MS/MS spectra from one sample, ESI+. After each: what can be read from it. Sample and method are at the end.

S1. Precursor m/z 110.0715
Dominant (>40%): 70.0656 [C4H8N+ loss of CN2]; 71.0607 [C3H7N2+ loss of C2HN]; 85.0763; 95.0606. Intermediate (10-40%): 56.0501 [C3H6N+ loss of C2H2N2]; 58.0530; 58.0655; 68.0499 [C4H6N+ loss of CH2N2]; 69.0452 [C3H5N2+ loss of C2H3N]; 110.0717 [C5H8N3+ precursor].
Result: Composition C5H8N3+; not identified further. (p = 1.00). Eluted at 7.9 min.

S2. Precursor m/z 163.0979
Dominant (>40%): 83.0243; 124.0874 [C6H10N3+ loss of C2HN]. Intermediate (10-40%): 83.0606 [C4H7N2+ loss of C4H4N2]; 122.0717 [C6H8N3+ loss of C2H3N]; 124.0510; 125.0824 [C5H9N4+ loss of C3H2]; 148.0870. Minor (<10%): 81.0449 [C4H5N2+ loss of C4H6N2]; 107.0604 [C6H7N2+ loss of C2H4N2]; 123.0921 [C7H11N2+ loss of CN2].
Result: Composition C8H11N4+; not identified further. (p = 0.98). Eluted at 8.0 min.

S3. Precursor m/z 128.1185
Dominant (>40%): 70.0655 [C4H8N+ loss of C2H6N2]; 85.0763 [C4H9N2+ loss of C2H5N]; 111.0919 [C6H11N2+ loss of NH3]. Intermediate (10-40%): 59.0609 [C2H7N2+ loss of C4H7N]; 128.1184 [C6H14N3+ precursor]. Minor (<10%): 60.0449; 83.0607 [C4H7N2+ loss of C2H7N]; 86.0716; 112.0953.
Result: Composition C6H14N3+; not identified further. (p = 1.00). Eluted at 8.0 min.
Structure candidates for C6H13N3 [M+H]+, most likely first: 2-(2-methyl-4,5-dihydroimidazol-1-yl)ethanamine, CC1=NCCN1CCN (0.10); something else (0.90)

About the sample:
Sample origin: Homo sapiens
MS platform: Q Exactive
Treatment: no bleaching (control)
Material: tooth crown (enamel and dentin)
Method: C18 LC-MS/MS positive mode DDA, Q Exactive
Study: phase 3 300 human teeth samples
